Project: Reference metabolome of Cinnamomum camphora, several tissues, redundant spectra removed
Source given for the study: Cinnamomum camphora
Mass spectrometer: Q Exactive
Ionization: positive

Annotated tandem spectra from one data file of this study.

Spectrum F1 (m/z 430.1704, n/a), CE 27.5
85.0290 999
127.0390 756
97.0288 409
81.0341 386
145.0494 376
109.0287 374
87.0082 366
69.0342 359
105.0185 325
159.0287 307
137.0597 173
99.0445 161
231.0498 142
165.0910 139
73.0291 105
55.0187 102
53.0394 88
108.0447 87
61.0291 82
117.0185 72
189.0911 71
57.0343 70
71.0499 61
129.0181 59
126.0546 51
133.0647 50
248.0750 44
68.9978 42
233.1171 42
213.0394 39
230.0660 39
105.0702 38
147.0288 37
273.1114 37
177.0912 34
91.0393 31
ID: Ion C19H28NO10+, likely [M+NH4]+ of C19H24O10; structure open. Confidence 0.96.
Assigned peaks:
- 53.0394 C4H5+
- 55.0187 C3H3O+
- 57.0343 C3H5O+
- 61.0291 C2H5O2+
- 68.9978 C3HO2+
- 69.0342 C4H5O+
- 71.0499 C4H7O+
- 73.0291 C3H5O2+
- 81.0341 C5H5O+
- 85.0290 C4H5O2+
- 87.0082 C3H3O3+
- 97.0288 C5H5O2+
- 99.0445 C5H7O2+
- 105.0185 C3H5O4+
- 109.0287 C6H5O2+
- 117.0185 C4H5O4+
- 127.0390 C6H7O3+
- 129.0181 C5H5O4+
- 133.0647 C9H9O+
- 137.0597 C8H9O2+
- 145.0494 C6H9O4+
- 159.0287 C6H7O5+
- 165.0910 C10H13O2+
- 189.0911 C12H13O2+
- 231.0498 C9H11O7+
- 233.1171 C14H17O3+
Ranked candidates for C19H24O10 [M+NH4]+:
- C=CCc1ccc(OC2OC(COC(=O)CC(=O)O)C(O)C(O)C2O)c(OC)c1, p=26%
- none of these, p=74%

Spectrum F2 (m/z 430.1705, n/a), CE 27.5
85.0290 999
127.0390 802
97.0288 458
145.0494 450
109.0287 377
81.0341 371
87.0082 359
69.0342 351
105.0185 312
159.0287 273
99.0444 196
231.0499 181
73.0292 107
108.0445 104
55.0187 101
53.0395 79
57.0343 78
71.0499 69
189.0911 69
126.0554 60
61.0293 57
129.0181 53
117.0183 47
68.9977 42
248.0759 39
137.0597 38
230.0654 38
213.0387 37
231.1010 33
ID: Ion C19H28NO10+, likely [M+NH4]+ of C19H24O10; structure open. Confidence 0.97.
Assigned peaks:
- 53.0395 C4H5+
- 55.0187 C3H3O+
- 57.0343 C3H5O+
- 61.0293 C2H5O2+
- 68.9977 C3HO2+
- 69.0342 C4H5O+
- 71.0499 C4H7O+
- 73.0292 C3H5O2+
- 81.0341 C5H5O+
- 85.0290 C4H5O2+
- 87.0082 C3H3O3+
- 97.0288 C5H5O2+
- 99.0444 C5H7O2+
- 105.0185 C3H5O4+
- 109.0287 C6H5O2+
- 117.0183 C4H5O4+
- 127.0390 C6H7O3+
- 129.0181 C5H5O4+
- 145.0494 C6H9O4+
- 159.0287 C6H7O5+
- 189.0911 C12H13O2+
- 231.0499 C9H11O7+
Ranked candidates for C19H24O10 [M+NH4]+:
- C=CCc1ccc(OC2OC(COC(=O)CC(=O)O)C(O)C(O)C2O)c(OC)c1, p=26%
- none of these, p=74%

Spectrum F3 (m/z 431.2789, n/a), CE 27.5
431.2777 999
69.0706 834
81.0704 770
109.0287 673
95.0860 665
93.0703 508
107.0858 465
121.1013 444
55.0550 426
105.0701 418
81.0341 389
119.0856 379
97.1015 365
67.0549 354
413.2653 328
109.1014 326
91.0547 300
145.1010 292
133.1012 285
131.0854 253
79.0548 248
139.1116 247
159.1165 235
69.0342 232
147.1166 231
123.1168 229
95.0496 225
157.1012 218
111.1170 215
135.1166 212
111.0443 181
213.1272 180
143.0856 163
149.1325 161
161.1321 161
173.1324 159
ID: Ion formula C26H39O5+; adduct and structure open. Confidence 0.99.
Assigned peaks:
- 55.0550 C4H7+
- 67.0549 C5H7+
- 69.0342 C4H5O+
- 69.0706 C5H9+
- 79.0548 C6H7+
- 81.0341 C5H5O+
- 81.0704 C6H9+
- 91.0547 C7H7+
- 93.0703 C7H9+
- 95.0496 C6H7O+
- 95.0860 C7H11+
- 97.1015 C7H13+
- 105.0701 C8H9+
- 107.0858 C8H11+
- 109.0287 C6H5O2+
- 109.1014 C8H13+
- 111.0443 C6H7O2+
- 111.1170 C8H15+
- 119.0856 C9H11+
- 121.1013 C9H13+
- 123.1168 C9H15+
- 131.0854 C10H11+
- 133.1012 C10H13+
- 135.1166 C10H15+
- 139.1116 C9H15O+
- 143.0856 C11H11+
- 145.1010 C11H13+
- 147.1166 C11H15+
- 149.1325 C11H17+
- 157.1012 C12H13+
- 159.1165 C12H15+
- 161.1321 C12H17+
- 173.1324 C13H17+
- 213.1272 C15H17O+
- 431.2777 C26H39O5+ precursor

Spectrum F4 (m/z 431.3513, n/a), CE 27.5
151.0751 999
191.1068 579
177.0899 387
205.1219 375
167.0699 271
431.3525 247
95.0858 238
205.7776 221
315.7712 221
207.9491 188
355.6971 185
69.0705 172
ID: Ion formula C28H47O3+; adduct and structure open. Class: Prenol lipids. Confidence 1.00.
Assigned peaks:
- 69.0705 C5H9+
- 95.0858 C7H11+
- 151.0751 C9H11O2+
- 167.0699 C9H11O3+
- 191.1068 C12H15O2+
- 205.1219 C13H17O2+
- 431.3525 C28H47O3+ precursor

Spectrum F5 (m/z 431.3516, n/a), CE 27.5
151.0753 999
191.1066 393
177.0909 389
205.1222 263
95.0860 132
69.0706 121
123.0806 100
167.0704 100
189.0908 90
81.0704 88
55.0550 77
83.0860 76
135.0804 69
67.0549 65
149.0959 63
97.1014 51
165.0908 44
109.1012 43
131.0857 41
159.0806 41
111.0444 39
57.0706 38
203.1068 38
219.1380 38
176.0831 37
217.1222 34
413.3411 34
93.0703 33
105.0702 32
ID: Ion formula C28H47O3+; adduct and structure open. Class: Prenol lipids. Confidence 1.00.
Assigned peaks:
- 55.0550 C4H7+
- 67.0549 C5H7+
- 69.0706 C5H9+
- 81.0704 C6H9+
- 83.0860 C6H11+
- 95.0860 C7H11+
- 97.1014 C7H13+
- 109.1012 C8H13+
- 123.0806 C8H11O+
- 131.0857 C10H11+
- 135.0804 C9H11O+
- 149.0959 C10H13O+
- 151.0753 C9H11O2+
- 159.0806 C11H11O+
- 165.0908 C10H13O2+
- 167.0704 C9H11O3+
- 177.0909 C11H13O2+
- 189.0908 C12H13O2+
- 191.1066 C12H15O2+
- 205.1222 C13H17O2+

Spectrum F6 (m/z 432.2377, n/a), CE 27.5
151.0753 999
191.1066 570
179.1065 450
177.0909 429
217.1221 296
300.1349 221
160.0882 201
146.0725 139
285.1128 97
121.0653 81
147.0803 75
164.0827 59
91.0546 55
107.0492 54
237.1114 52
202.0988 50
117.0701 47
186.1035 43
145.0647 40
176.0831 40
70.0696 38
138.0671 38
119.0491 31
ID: Ion formula C24H34NO6+; adduct and structure open. Confidence 0.99.
Assigned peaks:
- 91.0546 C7H7+
- 107.0492 C7H7O+
- 117.0701 C9H9+
- 121.0653 C8H9O+
- 145.0647 C10H9O+
- 146.0725 C10H10O+•
- 147.0803 C10H11O+
- 151.0753 C9H11O2+
- 160.0882 C11H12O+•
- 177.0909 C11H13O2+
- 179.1065 C11H15O2+
- 191.1066 C12H15O2+
- 217.1221 C14H17O2+
- 237.1114 C13H17O4+
- 285.1128 C17H17O4+
- 300.1349 C18H20O4+•

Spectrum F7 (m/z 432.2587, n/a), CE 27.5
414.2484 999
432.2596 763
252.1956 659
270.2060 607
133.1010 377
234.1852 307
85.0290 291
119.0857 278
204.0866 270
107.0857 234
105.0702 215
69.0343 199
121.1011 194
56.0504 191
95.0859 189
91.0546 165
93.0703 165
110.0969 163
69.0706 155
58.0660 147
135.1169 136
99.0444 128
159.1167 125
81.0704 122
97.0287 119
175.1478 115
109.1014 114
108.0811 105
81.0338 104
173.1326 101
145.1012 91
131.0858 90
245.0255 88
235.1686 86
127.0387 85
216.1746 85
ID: Ion C21H38NO8+, likely [M+H]+ of C21H37NO8; structure open. Confidence 0.83.
Assigned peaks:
- 56.0504 C3H6N+
- 58.0660 C3H8N+
- 69.0343 C4H5O+
- 69.0706 C5H9+
- 81.0338 C5H5O+
- 81.0704 C6H9+
- 85.0290 C4H5O2+
- 91.0546 C7H7+
- 93.0703 C7H9+
- 95.0859 C7H11+
- 97.0287 C5H5O2+
- 99.0444 C5H7O2+
- 105.0702 C8H9+
- 107.0857 C8H11+
- 108.0811 C7H10N+
- 109.1014 C8H13+
- 110.0969 C7H12N+
- 119.0857 C9H11+
- 121.1011 C9H13+
- 127.0387 C6H7O3+
- 131.0858 C10H11+
- 133.1010 C10H13+
- 135.1169 C10H15+
- 145.1012 C11H13+
- 159.1167 C12H15+
- 173.1326 C13H17+
- 175.1478 C13H19+
- 204.0866 C8H14NO5+
- 216.1746 C15H22N+
- 234.1852 C15H24NO+
- 235.1686 C15H23O2+
- 252.1956 C15H26NO2+
- 270.2060 C15H28NO3+
- 414.2484 C21H36NO7+ (H2O lost)
- 432.2596 C21H38NO8+ precursor

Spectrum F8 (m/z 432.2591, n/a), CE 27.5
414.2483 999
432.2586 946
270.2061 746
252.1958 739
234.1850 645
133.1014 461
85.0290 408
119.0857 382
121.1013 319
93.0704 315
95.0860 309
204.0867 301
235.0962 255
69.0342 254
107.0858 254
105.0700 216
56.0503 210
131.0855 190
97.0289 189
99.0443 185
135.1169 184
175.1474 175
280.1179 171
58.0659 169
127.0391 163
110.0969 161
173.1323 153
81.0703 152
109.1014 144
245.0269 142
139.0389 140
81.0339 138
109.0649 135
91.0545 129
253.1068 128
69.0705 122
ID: Ion C21H38NO8+, likely [M+H]+ of C21H37NO8; structure open. Confidence 0.82.
Assigned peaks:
- 56.0503 C3H6N+
- 58.0659 C3H8N+
- 69.0342 C4H5O+
- 69.0705 C5H9+
- 81.0339 C5H5O+
- 81.0703 C6H9+
- 85.0290 C4H5O2+
- 91.0545 C7H7+
- 93.0704 C7H9+
- 95.0860 C7H11+
- 97.0289 C5H5O2+
- 99.0443 C5H7O2+
- 105.0700 C8H9+
- 107.0858 C8H11+
- 109.0649 C7H9O+
- 109.1014 C8H13+
- 110.0969 C7H12N+
- 119.0857 C9H11+
- 121.1013 C9H13+
- 127.0391 C6H7O3+
- 131.0855 C10H11+
- 133.1014 C10H13+
- 135.1169 C10H15+
- 139.0389 C7H7O3+
- 173.1323 C13H17+
- 175.1474 C13H19+
- 204.0867 C8H14NO5+
- 234.1850 C15H24NO+
- 235.0962 C13H15O4+
- 252.1958 C15H26NO2+
- 270.2061 C15H28NO3+
- 414.2483 C21H36NO7+ (H2O lost)
- 432.2586 C21H38NO8+ precursor

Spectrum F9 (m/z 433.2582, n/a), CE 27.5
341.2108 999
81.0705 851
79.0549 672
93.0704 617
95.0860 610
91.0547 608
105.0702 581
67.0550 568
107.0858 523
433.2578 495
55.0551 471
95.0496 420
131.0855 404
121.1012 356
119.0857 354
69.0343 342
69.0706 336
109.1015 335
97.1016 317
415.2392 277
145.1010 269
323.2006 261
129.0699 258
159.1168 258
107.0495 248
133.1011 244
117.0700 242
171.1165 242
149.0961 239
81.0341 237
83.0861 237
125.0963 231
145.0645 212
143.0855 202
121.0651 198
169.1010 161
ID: Ion formula C25H37O6+; adduct and structure open. Confidence 1.00.
Assigned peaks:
- 55.0551 C4H7+
- 67.0550 C5H7+
- 69.0343 C4H5O+
- 69.0706 C5H9+
- 79.0549 C6H7+
- 81.0341 C5H5O+
- 81.0705 C6H9+
- 83.0861 C6H11+
- 91.0547 C7H7+
- 93.0704 C7H9+
- 95.0496 C6H7O+
- 95.0860 C7H11+
- 97.1016 C7H13+
- 105.0702 C8H9+
- 107.0495 C7H7O+
- 107.0858 C8H11+
- 109.1015 C8H13+
- 117.0700 C9H9+
- 119.0857 C9H11+
- 121.0651 C8H9O+
- 121.1012 C9H13+
- 125.0963 C8H13O+
- 129.0699 C10H9+
- 131.0855 C10H11+
- 133.1011 C10H13+
- 143.0855 C11H11+
- 145.0645 C10H9O+
- 145.1010 C11H13+
- 149.0961 C10H13O+
- 159.1168 C12H15+
- 169.1010 C13H13+
- 171.1165 C13H15+
- 323.2006 C22H27O2+
- 341.2108 C22H29O3+ (C3H8O3 lost)
- 433.2578 C25H37O6+ precursor

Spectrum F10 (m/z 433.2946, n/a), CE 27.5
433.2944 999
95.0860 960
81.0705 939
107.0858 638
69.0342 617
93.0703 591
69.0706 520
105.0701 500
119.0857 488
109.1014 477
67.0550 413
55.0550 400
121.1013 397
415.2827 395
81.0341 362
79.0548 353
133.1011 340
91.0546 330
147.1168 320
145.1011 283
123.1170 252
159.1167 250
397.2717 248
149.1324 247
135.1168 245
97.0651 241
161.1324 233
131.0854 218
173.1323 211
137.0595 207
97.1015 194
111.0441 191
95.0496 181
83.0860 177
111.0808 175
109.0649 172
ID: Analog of 5-[5-(acetyloxymethyl)-1,2,4a-trimethyl-7-oxo-3,4,8,8a-tetrahydro-2H-naphthalen-1-yl]-3-methylpentanoic acid (CC(=O)OCC1=CC(=O)CC2C1(C)CCC(C)C2(C)CCC(C)CC(=O)O); mass difference +54.0470, +C4H6. Ion C26H41O5+, neutral C26H40O5. Treat the relationship as a lead only.
Assigned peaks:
- 55.0550 C4H7+
- 67.0550 C5H7+
- 69.0342 C4H5O+
- 69.0706 C5H9+
- 79.0548 C6H7+
- 81.0705 C6H9+
- 83.0860 C6H11+
- 91.0546 C7H7+
- 93.0703 C7H9+
- 95.0496 C6H7O+
- 95.0860 C7H11+
- 97.0651 C6H9O+
- 97.1015 C7H13+
- 105.0701 C8H9+
- 107.0858 C8H11+
- 109.0649 C7H9O+
- 109.1014 C8H13+
- 119.0857 C9H11+
- 121.1013 C9H13+
- 123.1170 C9H15+
- 131.0854 C10H11+
- 133.1011 C10H13+
- 135.1168 C10H15+
- 145.1011 C11H13+
- 147.1168 C11H15+
- 149.1324 C11H17+
- 159.1167 C12H15+
- 161.1324 C12H17+
- 173.1323 C13H17+
- 433.2944 C26H41O5+ precursor

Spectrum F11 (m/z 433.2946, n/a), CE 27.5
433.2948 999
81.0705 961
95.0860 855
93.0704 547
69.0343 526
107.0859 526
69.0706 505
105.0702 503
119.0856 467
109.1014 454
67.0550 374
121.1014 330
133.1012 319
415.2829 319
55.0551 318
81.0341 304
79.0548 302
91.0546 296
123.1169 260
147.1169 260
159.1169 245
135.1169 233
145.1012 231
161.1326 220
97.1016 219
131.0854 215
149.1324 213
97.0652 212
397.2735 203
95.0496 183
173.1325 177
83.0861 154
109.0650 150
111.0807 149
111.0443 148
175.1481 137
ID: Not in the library, but it fragments like 5-[5-(acetyloxymethyl)-1,2,4a-trimethyl-7-oxo-3,4,8,8a-tetrahydro-2H-naphthalen-1-yl]-3-methylpentanoic acid (CC(=O)OCC1=CC(=O)CC2C1(C)CCC(C)C2(C)CCC(C)CC(=O)O) offset by +54.0470 = +C4H6. Formula C26H40O5, [M+H]+. The scaffold is a hypothesis.
Assigned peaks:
- 55.0551 C4H7+
- 67.0550 C5H7+
- 69.0343 C4H5O+
- 69.0706 C5H9+
- 79.0548 C6H7+
- 81.0705 C6H9+
- 83.0861 C6H11+
- 91.0546 C7H7+
- 93.0704 C7H9+
- 95.0496 C6H7O+
- 95.0860 C7H11+
- 97.0652 C6H9O+
- 97.1016 C7H13+
- 105.0702 C8H9+
- 107.0859 C8H11+
- 109.0650 C7H9O+
- 109.1014 C8H13+
- 119.0856 C9H11+
- 121.1014 C9H13+
- 123.1169 C9H15+
- 131.0854 C10H11+
- 133.1012 C10H13+
- 135.1169 C10H15+
- 145.1012 C11H13+
- 147.1169 C11H15+
- 149.1324 C11H17+
- 159.1169 C12H15+
- 161.1326 C12H17+
- 173.1325 C13H17+
- 175.1481 C13H19+
- 433.2948 C26H41O5+ precursor

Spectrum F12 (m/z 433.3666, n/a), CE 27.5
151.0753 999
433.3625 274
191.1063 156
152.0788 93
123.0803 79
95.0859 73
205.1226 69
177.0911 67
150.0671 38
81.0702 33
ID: Ion C28H49O3+, likely [M+H]+ of C28H48O3; structure open. Class: Prenol lipids. Confidence 0.95.
Assigned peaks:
- 95.0859 C7H11+
- 123.0803 C8H11O+
- 151.0753 C9H11O2+
- 177.0911 C11H13O2+
- 191.1063 C12H15O2+
- 205.1226 C13H17O2+
Ranked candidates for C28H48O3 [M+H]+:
- 13'-Hydroxy-gamma-tocopherol, Cc1c(O)cc2c(c1C)OC(C)(CCCC(C)CCCC(C)CCCC(C)CO)CC2, p=30%
- Cc1cc(O)c(C)c2c1OC(C)(CCCC(C)CCCC(C)CCCC(C)CO)CC2 (in silico), p=4%
- none of these, p=66%
